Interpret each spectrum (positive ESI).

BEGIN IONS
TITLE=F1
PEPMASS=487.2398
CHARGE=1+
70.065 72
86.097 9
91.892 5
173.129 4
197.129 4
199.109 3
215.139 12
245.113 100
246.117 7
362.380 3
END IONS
Ion C21H35N4O9+, likely [M+H]+ of C21H34N4O9; structure open. Likely class: Polypeptides. Retention 1.4 min.
Ranked candidates for C21H34N4O9 [M+H]+: 0.07 CC(C)CC(N)C(=O)NC(CCC(=O)O)C(=O)N1CCCC1C(=O)NC(CCC(=O)O)C(=O)O (in silico) | 0.05 CCC(C)C(N)C(=O)NC(CCC(=O)O)C(=O)N1CCCC1C(=O)NC(CCC(=O)O)C(=O)O (in silico) | 0.88 not listed
Peak formulas, by exact mass: m/z 70.065 C4H8N+ | m/z 86.097 C5H12N+ | m/z 215.139 C10H19N2O3+ | m/z 245.113 C10H17N2O5+

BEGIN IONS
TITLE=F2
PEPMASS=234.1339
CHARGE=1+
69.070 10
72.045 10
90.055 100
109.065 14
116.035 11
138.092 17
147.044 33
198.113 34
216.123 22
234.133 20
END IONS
Ion C10H20NO5+, likely [M+H]+ of C10H19NO5; structure open. Retention 1.4 min.
Ranked candidates for C10H19NO5 [M+H]+: 0.48 CC(O)C(C)(C)C(O)C(=O)NCCC(=O)O | 0.52 not listed
Peak formulas, by exact mass: m/z 69.070 C5H9+ | m/z 72.045 C3H6NO+ | m/z 90.055 C3H8NO2+ | m/z 109.065 C7H9O+ | m/z 116.035 C4H6NO3+ | m/z 138.092 C8H12NO+ (loss of C2H8O4) | m/z 198.113 C10H16NO3+ (loss of 2 H2O) | m/z 216.123 C10H18NO4+ (loss of H2O) | m/z 234.133 precursor

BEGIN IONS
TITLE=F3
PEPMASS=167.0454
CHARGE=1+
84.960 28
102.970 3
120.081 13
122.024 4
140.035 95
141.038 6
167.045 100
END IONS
Ion C7H7N2O3+, likely [M+H]+ of C7H6N2O3; structure open. Retention 0.8 min.
Ranked candidates for C7H6N2O3 [M+H]+: 0.12 6-carbamoylpyridine-2-carboxylic acid, NC(=O)c1cccc(C(=O)O)n1 | 0.08 2-carbamoylpyridine-4-carboxylic acid, NC(=O)c1cc(C(=O)O)ccn1 | 0.80 not listed
Peak formulas, by exact mass: m/z 122.024 C6H4NO2+ (loss of CH3NO) | m/z 140.035 C6H6NO3+ (loss of HCN) | m/z 167.045 precursor

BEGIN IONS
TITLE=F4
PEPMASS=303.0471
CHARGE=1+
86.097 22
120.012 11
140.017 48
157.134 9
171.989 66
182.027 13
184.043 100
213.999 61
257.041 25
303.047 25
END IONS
Ion C11H15N2O4S2+, likely [M+H]+ of C11H14N2O4S2; structure open. Likely class: Carboxylic acids and derivatives. Retention 1.0 min.
Ranked candidates for C11H14N2O4S2 [M+H]+: 0.19 CC(=O)Nc1ccc(O)c(SSCC(N)C(=O)O)c1 (in silico) | 0.03 CC(=O)Nc1ccc(O)cc1SSCC(N)C(=O)O (in silico) | 0.78 not listed
Peak formulas, by exact mass: m/z 86.097 C5H12N+ | m/z 120.012 C3H6NO2S+ | m/z 140.017 C6H6NOS+ | m/z 171.989 C6H6NOS2+ | m/z 182.027 C8H8NO2S+ | m/z 184.043 C8H10NO2S+ | m/z 213.999 C8H8NO2S2+ (loss of C3H7NO2) | m/z 257.041 C10H13N2O2S2+ (loss of CH2O2) | m/z 303.047 precursor

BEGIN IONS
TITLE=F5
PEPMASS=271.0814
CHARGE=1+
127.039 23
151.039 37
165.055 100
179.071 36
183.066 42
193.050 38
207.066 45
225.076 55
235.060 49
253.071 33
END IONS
Composition C12H15O7+; not identified further. Retention 0.9 min.
Peak formulas, by exact mass: m/z 127.039 C6H7O3+ | m/z 151.039 C8H7O3+ | m/z 165.055 C9H9O3+ | m/z 179.071 C10H11O3+ (loss of C2H4O4) | m/z 183.066 C9H11O4+ (loss of C3H4O3) | m/z 193.050 C10H9O4+ (loss of C2H6O3) | m/z 207.066 C11H11O4+ (loss of CH2O2 + H2O) | m/z 225.076 C11H13O5+ (loss of CH2O2) | m/z 235.060 C12H11O5+ (loss of 2 H2O) | m/z 253.071 C12H13O6+ (loss of H2O)

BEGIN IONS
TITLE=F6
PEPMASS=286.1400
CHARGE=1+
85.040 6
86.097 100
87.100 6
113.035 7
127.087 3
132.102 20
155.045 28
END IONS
Ion C12H20N3O5+, likely [M+H]+ of C12H19N3O5; structure open. Likely class: Carboxylic acids and derivatives. Retention 1.6 min.
Ranked candidates for C12H19N3O5 [M+H]+: 0.26 CC(C)CC(NC(=O)CCC1NC(=O)NC1=O)C(=O)O | 0.74 not listed
Peak formulas, by exact mass: m/z 85.040 C3H5N2O+ | m/z 86.097 C5H12N+ | m/z 113.035 C4H5N2O2+ | m/z 132.102 C6H14NO2+ | m/z 155.045 C6H7N2O3+

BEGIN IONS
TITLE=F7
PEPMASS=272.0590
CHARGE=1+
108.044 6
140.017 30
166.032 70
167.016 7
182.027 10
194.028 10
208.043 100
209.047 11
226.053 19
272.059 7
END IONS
Ion C11H14NO5S+, likely [M+H]+ of C11H13NO5S; structure open. Retention 1.5 min.
Ranked candidates for C11H13NO5S [M+H]+: 0.22 CC(=O)Nc1ccc(O)c(SCC(O)C(=O)O)c1 (in silico) | 0.78 not listed
Peak formulas, by exact mass: m/z 108.044 C6H6NO+ | m/z 140.017 C6H6NOS+ | m/z 166.032 C8H8NOS+ | m/z 167.016 C8H7O2S+ | m/z 182.027 C8H8NO2S+ (loss of C3H6O3) | m/z 194.028 C9H8NO2S+ (loss of C2H6O3) | m/z 208.043 C10H10NO2S+ (loss of CH2O2 + H2O) | m/z 226.053 C10H12NO3S+ (loss of CH2O2) | m/z 272.059 precursor

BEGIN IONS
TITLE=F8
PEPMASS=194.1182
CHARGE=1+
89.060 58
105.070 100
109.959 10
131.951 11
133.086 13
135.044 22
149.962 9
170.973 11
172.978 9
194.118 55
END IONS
Composition C11H16NO2+; not identified further. Retention 1.6 min.
Peak formulas, by exact mass: m/z 105.070 C8H9+ (loss of C3H7NO2) | m/z 135.044 C8H7O2+ (loss of C3H9N) | m/z 194.118 precursor

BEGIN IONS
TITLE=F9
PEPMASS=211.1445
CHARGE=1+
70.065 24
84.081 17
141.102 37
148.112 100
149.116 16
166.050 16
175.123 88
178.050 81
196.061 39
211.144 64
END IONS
Composition C11H19N2O2+; not identified further. Retention 1.0 min.
Peak formulas, by exact mass: m/z 70.065 C4H8N+ | m/z 84.081 C5H10N+ | m/z 141.102 C7H13N2O+ (loss of C4H6O) | m/z 148.112 C10H14N+ (loss of CH5NO2) | m/z 175.123 C11H15N2+ (loss of 2 H2O) | m/z 211.144 precursor

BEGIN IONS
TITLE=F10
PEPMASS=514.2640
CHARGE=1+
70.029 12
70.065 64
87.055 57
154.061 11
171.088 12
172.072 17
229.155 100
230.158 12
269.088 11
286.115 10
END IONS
Ion C21H36N7O8+, likely [M+H]+ of C21H35N7O8; structure open. Retention 1.6 min.
Peak formulas, by exact mass: m/z 70.029 C3H4NO+ | m/z 70.065 C4H8N+ | m/z 87.055 C3H7N2O+ | m/z 154.061 C6H8N3O2+ | m/z 171.088 C6H11N4O2+ | m/z 172.072 C6H10N3O3+ | m/z 229.155 C11H21N2O3+ | m/z 269.088 C10H13N4O5+ | m/z 286.115 C10H16N5O5+

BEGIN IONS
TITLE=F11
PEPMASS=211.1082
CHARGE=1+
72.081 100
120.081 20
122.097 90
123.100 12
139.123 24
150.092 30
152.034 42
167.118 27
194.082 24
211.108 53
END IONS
Ion C10H15N2O3+, likely [M+H]+ of C10H14N2O3; structure open. Retention 1.6 min.
Ranked candidates for C10H14N2O3 [M+H]+: 0.12 NCCCCn1c(C=O)ccc1C(=O)O (in silico) | 0.88 not listed
Peak formulas, by exact mass: m/z 72.081 C4H10N+ | m/z 120.081 C8H10N+ (loss of C2H5NO3) | m/z 122.097 C8H12N+ (loss of C2H3NO3) | m/z 139.123 C8H15N2+ (loss of C2O3) | m/z 150.092 C9H12NO+ (loss of CH3NO2) | m/z 152.034 C7H6NO3+ (loss of C3H9N) | m/z 167.118 C9H15N2O+ (loss of CO2) | m/z 194.082 C10H12NO3+ (loss of NH3) | m/z 211.108 precursor

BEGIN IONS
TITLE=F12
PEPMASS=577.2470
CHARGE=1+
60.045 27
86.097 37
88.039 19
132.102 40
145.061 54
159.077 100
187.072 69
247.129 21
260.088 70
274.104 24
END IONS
Ion C22H37N6O12+, likely [M+H]+ of C22H36N6O12; structure open. Retention 1.4 min.
Peak formulas, by exact mass: m/z 60.045 C2H6NO+ | m/z 86.097 C5H12N+ | m/z 88.039 C3H6NO2+ | m/z 132.102 C6H14NO2+ | m/z 145.061 C5H9N2O3+ | m/z 159.077 C6H11N2O3+ | m/z 187.072 C7H11N2O4+ | m/z 247.129 C10H19N2O5+ | m/z 260.088 C9H14N3O6+ | m/z 274.104 C10H16N3O6+

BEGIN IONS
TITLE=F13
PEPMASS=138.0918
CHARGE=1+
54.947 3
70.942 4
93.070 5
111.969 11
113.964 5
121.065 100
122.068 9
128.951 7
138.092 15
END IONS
Composition C8H12NO+; not identified further. Retention 1.4 min.
Peak formulas, by exact mass: m/z 93.070 C7H9+ (loss of CH3NO) | m/z 121.065 C8H9O+ (loss of NH3) | m/z 138.092 precursor

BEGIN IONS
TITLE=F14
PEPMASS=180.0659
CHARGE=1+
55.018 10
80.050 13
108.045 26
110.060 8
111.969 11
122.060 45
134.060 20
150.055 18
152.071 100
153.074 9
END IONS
Ion formula probably C9H10NO3+. Retention 1.7 min.
Peak formulas, by exact mass: m/z 55.018 C3H3O+ | m/z 80.050 C5H6N+ | m/z 108.045 C6H6NO+ (loss of C3H4O2) | m/z 110.060 C6H8NO+ (loss of C3H2O2) | m/z 122.060 C7H8NO+ (loss of C2H2O2) | m/z 134.060 C8H8NO+ (loss of CH2O2) | m/z 150.055 C8H8NO2+ (loss of CH2O) | m/z 152.071 C8H10NO2+ (loss of CO)

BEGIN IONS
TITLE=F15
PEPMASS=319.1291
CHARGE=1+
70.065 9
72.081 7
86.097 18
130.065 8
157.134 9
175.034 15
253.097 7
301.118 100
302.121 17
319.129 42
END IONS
Ion formula probably C16H19N2O5+. Retention 1.5 min.
Ranked candidates for C16H18N2O5 [M+H]+: 0.06 OCc1cc2c([nH]c3ccccc32)c(C(O)C(O)C(O)CO)n1 | 0.05 1-(1H-perimidin-2-yl)pentane-1,2,3,4,5-pentol, OCC(O)C(O)C(O)C(O)C1=Nc2cccc3cccc(c23)N1 | 0.89 not listed
Peak formulas, by exact mass: m/z 70.065 C4H8N+ | m/z 72.081 C4H10N+ | m/z 86.097 C5H12N+ | m/z 130.065 C9H8N+ | m/z 253.097 C15H13N2O2+ (loss of CH6O3) | m/z 301.118 C16H17N2O4+ (loss of H2O) | m/z 319.129 precursor

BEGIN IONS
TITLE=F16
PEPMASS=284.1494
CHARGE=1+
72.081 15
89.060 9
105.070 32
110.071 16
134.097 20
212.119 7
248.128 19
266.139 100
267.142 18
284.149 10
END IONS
Ion C14H22NO5+, likely [M+H]+ of C14H21NO5; structure open. Retention 0.9 min.
Peak formulas, by exact mass: m/z 72.081 C4H10N+ | m/z 89.060 C4H9O2+ | m/z 105.070 C8H9+ | m/z 134.097 C9H12N+ | m/z 248.128 C14H18NO3+ (loss of 2 H2O) | m/z 266.139 C14H20NO4+ (loss of H2O) | m/z 284.149 precursor

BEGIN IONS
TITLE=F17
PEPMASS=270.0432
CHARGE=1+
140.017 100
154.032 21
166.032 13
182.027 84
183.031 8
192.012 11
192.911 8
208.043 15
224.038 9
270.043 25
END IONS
Composition C11H12NO5S+; not identified further. Retention 1.4 min.
Peak formulas, by exact mass: m/z 140.017 C6H6NOS+ | m/z 154.032 C7H8NOS+ | m/z 166.032 C8H8NOS+ | m/z 182.027 C8H8NO2S+ (loss of C3H4O3) | m/z 192.012 C9H6NO2S+ (loss of C2H6O3) | m/z 208.043 C10H10NO2S+ (loss of CH2O3) | m/z 224.038 C10H10NO3S+ (loss of CH2O2) | m/z 270.043 precursor

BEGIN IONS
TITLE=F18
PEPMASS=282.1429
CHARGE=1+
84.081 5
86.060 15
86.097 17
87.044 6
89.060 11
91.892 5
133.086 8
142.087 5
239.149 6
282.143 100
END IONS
Ion C11H21N3NaO4+, likely [M+Na]+ of C11H21N3O4; structure open. Likely class: Carboxylic acids and derivatives. This ion alone may not settle the call. Retention 1.8 min.
Peak formulas, by exact mass: m/z 84.081 C5H10N+ | m/z 86.060 C4H8NO+ | m/z 86.097 C5H12N+ | m/z 87.044 C4H7O2+ | m/z 89.060 C4H9O2+ | m/z 133.086 C6H13O3+ | m/z 142.087 C7H12NO2+ | m/z 282.143 precursor

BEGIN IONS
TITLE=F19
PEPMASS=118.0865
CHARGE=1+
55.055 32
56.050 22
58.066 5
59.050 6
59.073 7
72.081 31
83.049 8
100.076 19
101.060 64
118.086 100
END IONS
[M+H]+ of C5H11NO2. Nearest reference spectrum 5-aminopentanoate, NCCCCC(=O)O; the fit is partial, so an isomer is as likely. The isomer 3-Amino-2,2-dimethylpropanoic acid (CC(C)(CN)C(=O)O) fits about as well. Belongs to Organic acids and derivatives > Carboxylic acids and derivatives. Retention 1.2 min.
Peak formulas, by exact mass: m/z 55.055 C4H7+ (loss of CH5NO2) | m/z 56.050 C3H6N+ (loss of C2H6O2) | m/z 58.066 C3H8N+ (loss of C2H4O2) | m/z 59.050 C3H7O+ (loss of C2H5NO) | m/z 72.081 C4H10N+ (loss of CH2O2) | m/z 83.049 C5H7O+ (loss of H2O + NH3) | m/z 100.076 C5H10NO+ (loss of H2O) | m/z 101.060 C5H9O2+ (loss of NH3) | m/z 118.086 precursor

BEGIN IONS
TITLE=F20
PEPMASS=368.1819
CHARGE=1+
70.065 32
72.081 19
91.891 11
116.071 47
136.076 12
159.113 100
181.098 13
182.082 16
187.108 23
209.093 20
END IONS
Ion C17H26N3O6+, likely [M+H]+ of C17H25N3O6; structure open. Retention 1.2 min.
Ranked candidates for C17H25N3O6 [M+H]+: 0.49 Ser-Val-Tyr, CC(C)C(NC(=O)C(N)CO)C(=O)NC(Cc1ccc(O)cc1)C(=O)O | 0.51 not listed
Peak formulas, by exact mass: m/z 70.065 C4H8N+ | m/z 72.081 C4H10N+ | m/z 116.071 C5H10NO2+ | m/z 136.076 C8H10NO+ | m/z 159.113 C7H15N2O2+ | m/z 181.098 C9H13N2O2+ | m/z 182.082 C9H12NO3+ | m/z 187.108 C8H15N2O3+ | m/z 209.093 C10H13N2O3+

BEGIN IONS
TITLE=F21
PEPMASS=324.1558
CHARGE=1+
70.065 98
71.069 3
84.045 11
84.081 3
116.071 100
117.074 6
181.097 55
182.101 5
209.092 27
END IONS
Ion C15H22N3O5+, likely [M+H]+ of C15H21N3O5; structure open. Retention 0.9 min.
Ranked candidates: 0.23 O=C1CCC(C(=O)N2CCCC2C(=O)N2CCCC2C(=O)O)N1 as [M+H]+ (in silico) | 0.05 Glu-Pro-Pro, NC(CCC(=O)O)C(=O)N1CCCC1C(=O)N1CCCC1C(=O)O as [M+H-H2O]+ | 0.72 not listed
Peak formulas, by exact mass: m/z 70.065 C4H8N+ | m/z 84.045 C4H6NO+ | m/z 116.071 C5H10NO2+ | m/z 181.097 C9H13N2O2+ | m/z 209.092 C10H13N2O3+

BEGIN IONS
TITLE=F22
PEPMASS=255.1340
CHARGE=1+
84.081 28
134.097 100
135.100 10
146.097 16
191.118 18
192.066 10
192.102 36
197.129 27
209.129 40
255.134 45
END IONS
Composition C12H19N2O4+; not identified further. Retention 1.1 min.
Peak formulas, by exact mass: m/z 84.081 C5H10N+ | m/z 134.097 C9H12N+ | m/z 146.097 C10H12N+ | m/z 191.118 C11H15N2O+ (loss of CH2O2 + H2O) | m/z 192.066 C10H10NO3+ (loss of C2H9NO) | m/z 192.102 C11H14NO2+ (loss of CH5NO2) | m/z 197.129 C10H17N2O2+ (loss of C2H2O2) | m/z 209.129 C11H17N2O2+ (loss of CH2O2) | m/z 255.134 precursor

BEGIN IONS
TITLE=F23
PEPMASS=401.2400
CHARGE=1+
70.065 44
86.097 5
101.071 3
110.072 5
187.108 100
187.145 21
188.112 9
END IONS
Ion C18H33N4O6+, likely [M+H]+ of C18H32N4O6; structure open. Likely class: Polypeptides. Retention 1.4 min.
Ranked candidates for C18H32N4O6 [M+H]+: 0.08 CCC(C)C(NC(=O)C(N)C(C)O)C(=O)N1CCCC1C(=O)NC(C)C(=O)O (in silico) | 0.06 CC(C)CC(NC(=O)C(N)C(C)O)C(=O)N1CCCC1C(=O)NC(C)C(=O)O (in silico) | 0.86 not listed
Peak formulas, by exact mass: m/z 70.065 C4H8N+ | m/z 86.097 C5H12N+ | m/z 110.072 C5H8N3+ | m/z 187.108 C8H15N2O3+ | m/z 187.145 C9H19N2O2+

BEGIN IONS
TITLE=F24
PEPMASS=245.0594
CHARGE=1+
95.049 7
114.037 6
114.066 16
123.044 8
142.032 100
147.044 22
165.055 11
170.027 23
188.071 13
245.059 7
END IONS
Level 4: C9H12N2O4S | [M+H]+. Retention 1.1 min.
Peak formulas, by exact mass: m/z 95.049 C6H7O+ | m/z 114.037 C5H8NS+ | m/z 123.044 C7H7O2+ | m/z 142.032 C6H8NOS+ | m/z 147.044 C9H7O2+ (loss of H6N2O2S) | m/z 165.055 C9H9O3+ (loss of H4N2OS) | m/z 170.027 C7H8NO2S+ (loss of C2H5NO2) | m/z 245.059 precursor

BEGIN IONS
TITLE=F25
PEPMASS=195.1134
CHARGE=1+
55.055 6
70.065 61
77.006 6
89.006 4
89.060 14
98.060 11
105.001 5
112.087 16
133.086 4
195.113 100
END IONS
Ion C10H15N2O2+, likely [M+H]+ of C10H14N2O2; structure open. Retention 0.9 min.
Ranked candidates for C10H14N2O2 [M+H]+: 0.50 O=C1C2CCCN2C(=O)C2CCCN12 | 0.04 C=CCC1NC(=O)C2CCCN2C1=O | 0.03 O=C1NC2(CCC2)C(=O)N2CCCC12 | 0.43 not listed
Peak formulas, by exact mass: m/z 55.055 C4H7+ | m/z 70.065 C4H8N+ | m/z 98.060 C5H8NO+ (loss of C5H7NO) | m/z 195.113 precursor

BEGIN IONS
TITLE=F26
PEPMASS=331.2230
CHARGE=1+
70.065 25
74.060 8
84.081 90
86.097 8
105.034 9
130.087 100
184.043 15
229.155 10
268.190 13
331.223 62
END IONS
Ion C16H31N2O5+, likely [M+H]+ of C16H30N2O5; structure open. Likely class: Carboxylic acids and derivatives. Retention 1.5 min.
Peak formulas, by exact mass: m/z 70.065 C4H8N+ | m/z 74.060 C3H8NO+ | m/z 84.081 C5H10N+ | m/z 86.097 C5H12N+ | m/z 105.034 C7H5O+ | m/z 130.087 C6H12NO2+ | m/z 229.155 C11H21N2O3+ | m/z 268.190 C15H26NO3+ (loss of CH5NO2) | m/z 331.223 precursor

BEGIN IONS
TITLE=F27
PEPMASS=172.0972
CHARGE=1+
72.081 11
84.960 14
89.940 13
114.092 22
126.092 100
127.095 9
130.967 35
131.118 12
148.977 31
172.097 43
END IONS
Ion C8H14NO3+, likely [M+H]+ of C8H13NO3; structure open. Retention 1.7 min.
Peak formulas, by exact mass: m/z 72.081 C4H10N+ | m/z 114.092 C6H12NO+ (loss of C2H2O2) | m/z 126.092 C7H12NO+ (loss of CH2O2) | m/z 172.097 precursor

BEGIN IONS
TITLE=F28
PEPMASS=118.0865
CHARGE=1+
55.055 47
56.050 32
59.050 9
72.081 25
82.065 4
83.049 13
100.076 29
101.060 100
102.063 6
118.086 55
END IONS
[M+H]+ of C5H11NO2. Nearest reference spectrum 5-aminopentanoate, NCCCCC(=O)O; the fit is partial, so an isomer is as likely. Alternative with the same formula: 3-Amino-2,2-dimethylpropanoic acid (CC(C)(CN)C(=O)O). Class: Carboxylic acids and derivatives. Retention 0.8 min.
Peak formulas, by exact mass: m/z 55.055 C4H7+ (loss of CH5NO2) | m/z 56.050 C3H6N+ (loss of C2H6O2) | m/z 59.050 C3H7O+ (loss of C2H5NO) | m/z 72.081 C4H10N+ (loss of CH2O2) | m/z 82.065 C5H8N+ (loss of 2 H2O) | m/z 83.049 C5H7O+ (loss of H2O + NH3) | m/z 100.076 C5H10NO+ (loss of H2O) | m/z 101.060 C5H9O2+ (loss of NH3) | m/z 118.086 precursor

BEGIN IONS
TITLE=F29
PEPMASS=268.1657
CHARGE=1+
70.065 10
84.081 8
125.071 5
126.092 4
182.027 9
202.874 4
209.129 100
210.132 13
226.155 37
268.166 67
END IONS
Ion C13H22N3O3+, likely [M+H]+ of C13H21N3O3; structure open. Retention 1.3 min.
Ranked candidates for C13H21N3O3 [M+H]+: 0.21 CC(=O)NCCCCC1NC(=O)C2CCCN2C1=O (in silico) | 0.79 not listed
Peak formulas, by exact mass: m/z 70.065 C4H8N+ | m/z 84.081 C5H10N+ | m/z 125.071 C6H9N2O+ | m/z 126.092 C7H12NO+ | m/z 209.129 C11H17N2O2+ (loss of C2H5NO) | m/z 226.155 C11H20N3O2+ (loss of C2H2O) | m/z 268.166 precursor

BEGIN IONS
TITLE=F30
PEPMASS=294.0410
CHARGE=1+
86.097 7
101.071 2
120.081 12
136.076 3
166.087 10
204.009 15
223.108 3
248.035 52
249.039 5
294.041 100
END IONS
Ion C11H13NNaO5S+, likely [M+Na]+ of C11H13NO5S; structure open. This ion alone may not settle the call. Retention 1.5 min.
Peak formulas, by exact mass: m/z 120.081 C8H10N+ | m/z 136.076 C8H10NO+ | m/z 166.087 C9H12NO2+ | m/z 204.009 C8H7NNaO2S+ (loss of C3H6O3) | m/z 248.035 C10H11NNaO3S+ (loss of CH2O2) | m/z 294.041 precursor

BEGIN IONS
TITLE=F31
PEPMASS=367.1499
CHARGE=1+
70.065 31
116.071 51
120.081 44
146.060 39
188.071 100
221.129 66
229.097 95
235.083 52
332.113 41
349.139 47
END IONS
Ion C17H23N2O7+, likely [M+H]+ of C17H22N2O7; structure open. Retention 1.0 min.
Ranked candidates for C17H22N2O7 [M+H]+: 0.09 1-beta-D-Glucopyranosyl-L-tryptophan, NC(Cc1cn(C2OC(CO)C(O)C(O)C2O)c2ccccc12)C(=O)O | 0.06 Tryptophan 2-C-mannoside, NC(Cc1c(C2OC(CO)C(O)C(O)C2O)[nH]c2ccccc12)C(=O)O | 0.85 not listed
Peak formulas, by exact mass: m/z 70.065 C4H8N+ | m/z 116.071 C5H10NO2+ | m/z 120.081 C8H10N+ | m/z 146.060 C9H8NO+ | m/z 188.071 C11H10NO2+ | m/z 221.129 C12H17N2O2+ | m/z 229.097 C13H13N2O2+ | m/z 332.113 C17H18NO6+ (loss of H2O + NH3) | m/z 349.139 C17H21N2O6+ (loss of H2O)

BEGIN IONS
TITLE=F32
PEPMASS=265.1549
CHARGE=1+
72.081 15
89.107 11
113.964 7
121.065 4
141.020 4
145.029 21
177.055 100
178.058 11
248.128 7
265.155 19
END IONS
[M+H]+ of C14H20N2O3. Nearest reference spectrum Feruloylputrescine, COc1cc(C=CC(=O)NCCCCN)ccc1O; the fit is partial, so an isomer is as likely. Belongs to Cinnamic acids and derivatives. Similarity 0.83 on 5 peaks. Retention 1.2 min.
Peak formulas, by exact mass: m/z 72.081 C4H10N+ | m/z 89.107 C4H13N2+ | m/z 145.029 C9H5O2+ | m/z 177.055 C10H9O3+ (loss of C4H12N2) | m/z 248.128 C14H18NO3+ (loss of NH3) | m/z 265.155 precursor

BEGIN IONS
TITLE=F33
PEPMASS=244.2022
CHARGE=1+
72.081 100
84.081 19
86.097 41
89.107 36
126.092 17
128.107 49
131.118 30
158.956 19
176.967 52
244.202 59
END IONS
Ion C12H26N3O2+, likely [M+H]+ of C12H25N3O2; structure open. Likely class: Carboxylic acids and derivatives. Retention 0.9 min.
Ranked candidates for C12H25N3O2 [M+H]+: 0.09 CC(=O)NC(CC(C)C)C(=O)NCCCCN (in silico) | 0.05 CCC(C)C(NC(C)=O)C(=O)NCCCCN (in silico) | 0.86 not listed
Peak formulas, by exact mass: m/z 72.081 C4H10N+ | m/z 84.081 C5H10N+ | m/z 86.097 C5H12N+ | m/z 89.107 C4H13N2+ | m/z 126.092 C7H12NO+ | m/z 128.107 C7H14NO+ | m/z 131.118 C6H15N2O+ | m/z 244.202 precursor

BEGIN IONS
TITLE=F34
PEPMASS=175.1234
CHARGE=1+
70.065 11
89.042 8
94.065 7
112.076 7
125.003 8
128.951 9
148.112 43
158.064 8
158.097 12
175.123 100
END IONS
Composition C11H15N2+; not identified further. May be an in-source fragment. Retention 0.8 min.
Peak formulas, by exact mass: m/z 70.065 C4H8N+ | m/z 94.065 C6H8N+ (loss of C5H7N) | m/z 148.112 C10H14N+ (loss of HCN) | m/z 158.097 C11H12N+ (loss of NH3) | m/z 175.123 precursor

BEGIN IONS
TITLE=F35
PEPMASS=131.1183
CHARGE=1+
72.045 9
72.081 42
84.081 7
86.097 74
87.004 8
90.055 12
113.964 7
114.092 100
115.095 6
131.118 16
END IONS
Composition C6H15N2O+; not identified further. Retention 1.0 min.
Ranked candidates for C6H14N2O [M+H]+: 0.18 N-acetylputrescine, CC(=O)NCCCCN | 0.04 N-(5-aminopentyl)formamide, NCCCCCNC=O | 0.78 not listed
Peak formulas, by exact mass: m/z 72.045 C3H6NO+ (loss of C3H9N) | m/z 72.081 C4H10N+ (loss of C2H5NO) | m/z 84.081 C5H10N+ (loss of CH5NO) | m/z 86.097 C5H12N+ (loss of CH3NO) | m/z 114.092 C6H12NO+ (loss of NH3) | m/z 131.118 precursor

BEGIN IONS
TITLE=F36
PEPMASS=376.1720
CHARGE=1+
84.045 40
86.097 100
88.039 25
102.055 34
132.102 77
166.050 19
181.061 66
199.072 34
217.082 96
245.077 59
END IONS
Ion C15H26N3O8+, likely [M+H]+ of C15H25N3O8; structure open. Likely class: Polypeptides. Retention 1.0 min.
Ranked candidates for C15H25N3O8 [M+H]+: 0.10 Asp-Glu-Leu, CC(C)CC(NC(=O)C(CCC(=O)O)NC(=O)C(N)CC(=O)O)C(=O)O | 0.07 Asp-Glu-Ile, CCC(C)C(NC(=O)C(CCC(=O)O)NC(=O)C(N)CC(=O)O)C(=O)O | 0.04 Glu-Asp-Ile, CCC(C)C(NC(=O)C(CC(=O)O)NC(=O)C(N)CCC(=O)O)C(=O)O | 0.79 not listed
Peak formulas, by exact mass: m/z 84.045 C4H6NO+ | m/z 86.097 C5H12N+ | m/z 88.039 C3H6NO2+ | m/z 102.055 C4H8NO2+ | m/z 132.102 C6H14NO2+ | m/z 166.050 C8H8NO3+ | m/z 181.061 C8H9N2O3+ | m/z 199.072 C8H11N2O4+ | m/z 217.082 C8H13N2O5+ | m/z 245.077 C9H13N2O6+

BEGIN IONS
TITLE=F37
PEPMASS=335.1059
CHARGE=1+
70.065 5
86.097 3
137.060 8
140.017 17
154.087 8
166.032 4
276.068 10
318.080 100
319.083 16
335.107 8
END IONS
Composition C16H19N2O4S+; not identified further. Retention 1.4 min.
Peak formulas, by exact mass: m/z 70.065 C4H8N+ | m/z 137.060 C8H9O2+ | m/z 140.017 C6H6NOS+ | m/z 154.087 C8H12NO2+ | m/z 166.032 C8H8NOS+ | m/z 276.068 C14H14NO3S+ (loss of C2H5NO) | m/z 318.080 C16H16NO4S+ (loss of NH3) | m/z 335.107 precursor

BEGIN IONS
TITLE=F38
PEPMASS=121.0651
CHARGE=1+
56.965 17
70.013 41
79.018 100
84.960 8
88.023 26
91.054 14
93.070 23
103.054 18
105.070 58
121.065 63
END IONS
Composition C8H9O+; not identified further. May be an in-source fragment. Retention 1.4 min.
Peak formulas, by exact mass: m/z 79.018 C5H3O+ (loss of C3H6) | m/z 91.054 C7H7+ (loss of CH2O) | m/z 93.070 C7H9+ (loss of CO) | m/z 103.054 C8H7+ (loss of H2O) | m/z 121.065 precursor

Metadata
Organism or sample type: Homo sapiens
Instrument: Q Exactive
Preparation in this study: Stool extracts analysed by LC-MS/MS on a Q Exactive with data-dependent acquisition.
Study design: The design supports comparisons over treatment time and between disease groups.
Sample metadata: material: feces; clinical group: inflammatory bowel disease; time: week 0
Title: Untargeted Metabolomics Samples UCSD
